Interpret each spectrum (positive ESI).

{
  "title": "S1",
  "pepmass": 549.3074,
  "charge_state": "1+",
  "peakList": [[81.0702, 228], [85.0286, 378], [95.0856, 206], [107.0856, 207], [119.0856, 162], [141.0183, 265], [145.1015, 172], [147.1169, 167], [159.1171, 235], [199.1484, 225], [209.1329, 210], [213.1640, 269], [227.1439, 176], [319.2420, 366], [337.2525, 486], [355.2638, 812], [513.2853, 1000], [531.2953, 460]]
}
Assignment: C30H45O9+; most likely C30H48O11 as [M+H-2H2O]+. No structure assigned. Class: Steroids and steroid derivatives. Estimated probability 0.94. tR 3.8 min.
Peaks: 531.2953 C30H43O8+ | 513.2853 C30H41O7+ | 355.2638 C24H35O2+ | 337.2525 C24H33O+ | 319.2420 C24H31+ | 227.1439 C16H19O+ | 213.1640 C16H21+ | 209.1329 C16H17+ | 199.1484 C15H19+ | 159.1171 C12H15+ | 147.1169 C11H15+ | 145.1015 C11H13+ | 141.0183 C6H5O4+ | 119.0856 C9H11+ | 107.0856 C8H11+ | 95.0856 C7H11+ | 85.0286 C4H5O2+ | 81.0702 C6H9+
Structure candidates for C30H48O11 [M+H-2H2O]+, most likely first: CC(CCC(=O)OC(=O)C(O)C(O)C(O)C(O)C=O)C1CCC2C3C(O)CC4CC(O)CCC4(C)C3CC(O)C12C (in silico), p=0.09 | choloyl-24-O-(beta-glucuronate), CC(CCC(=O)OC1OC(C(=O)O)C(O)C(O)C1O)C1CCC2C3C(O)CC4CC(O)CCC4(C)C3CC(O)C12C, p=0.03 | other, p=0.88

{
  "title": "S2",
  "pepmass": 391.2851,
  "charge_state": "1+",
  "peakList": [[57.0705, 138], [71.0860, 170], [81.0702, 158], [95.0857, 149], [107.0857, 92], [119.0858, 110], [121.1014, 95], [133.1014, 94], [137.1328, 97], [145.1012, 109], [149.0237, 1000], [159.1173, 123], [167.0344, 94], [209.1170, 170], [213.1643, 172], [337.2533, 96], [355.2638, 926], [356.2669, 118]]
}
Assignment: The ion is C24H39O4+. Class: Steroids and steroid derivatives. Estimated probability 1.00. tR 3.8 min.
Peaks: 355.2638 C24H35O2+ | 337.2533 C24H33O+ | 213.1643 C16H21+ | 209.1170 C12H17O3+ | 167.0344 C8H7O4+ | 159.1173 C12H15+ | 149.0237 C8H5O3+ | 145.1012 C11H13+ | 137.1328 C10H17+ | 133.1014 C10H13+ | 121.1014 C9H13+ | 119.0858 C9H11+ | 107.0857 C8H11+ | 95.0857 C7H11+ | 81.0702 C6H9+ | 71.0860 C5H11+ | 57.0705 C4H9+

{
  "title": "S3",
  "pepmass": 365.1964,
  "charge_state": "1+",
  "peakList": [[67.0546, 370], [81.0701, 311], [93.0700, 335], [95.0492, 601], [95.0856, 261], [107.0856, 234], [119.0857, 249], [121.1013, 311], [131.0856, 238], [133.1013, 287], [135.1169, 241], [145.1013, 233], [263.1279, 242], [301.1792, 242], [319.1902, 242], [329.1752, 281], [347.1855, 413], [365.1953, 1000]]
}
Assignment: The ion is C20H29O6+. Estimated probability 0.99. tR 3.8 min.
Peaks: 365.1953 C20H29O6+ precursor | 347.1855 C20H27O5+ | 329.1752 C20H25O4+ | 319.1902 C19H27O4+ | 301.1792 C19H25O3+ | 263.1279 C15H19O4+ | 145.1013 C11H13+ | 135.1169 C10H15+ | 133.1013 C10H13+ | 131.0856 C10H11+ | 121.1013 C9H13+ | 119.0857 C9H11+ | 107.0856 C8H11+ | 95.0856 C7H11+ | 95.0492 C6H7O+ | 93.0700 C7H9+ | 81.0701 C6H9+ | 67.0546 C5H7+

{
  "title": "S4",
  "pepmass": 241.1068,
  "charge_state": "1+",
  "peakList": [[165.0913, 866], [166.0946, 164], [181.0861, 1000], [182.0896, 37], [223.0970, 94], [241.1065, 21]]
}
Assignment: C12H17O5+; most likely C12H16O5 as [M+H]+. No structure assigned. Class: Fatty Acyls. Estimated probability 0.98. tR 3.8 min.
Peaks: 241.1065 C12H17O5+ precursor | 223.0970 C12H15O4+ | 181.0861 C10H13O3+ | 165.0913 C10H13O2+
Structure candidates for C12H16O5 [M+H]+, most likely first: CMPF, CCCc1oc(CCC(=O)O)c(C(=O)O)c1C, p=0.30 | 2-carboxyethyl-5-furanpentanoic acid, O=C(O)CCCCc1ccc(CCC(=O)O)o1, p=0.03 | other, p=0.67

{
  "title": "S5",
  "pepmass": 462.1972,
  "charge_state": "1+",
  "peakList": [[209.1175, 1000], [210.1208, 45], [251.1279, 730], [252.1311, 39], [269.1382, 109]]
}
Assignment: C20H32NO11+; most likely C20H28O11 as [M+NH4]+. No structure assigned. Estimated probability 0.99. tR 3.9 min.
Peaks: 269.1382 C14H21O5+ | 251.1279 C14H19O4+ | 209.1175 C12H17O3+

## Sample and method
Organism: Homo sapiens
Instrument: Q Exactive
Material: urine
Method: C18 positive ESI, Q Exactive
Clinical group: healthy
Extract: methanol
Study: Amerindians UrbanizationGradient
Repository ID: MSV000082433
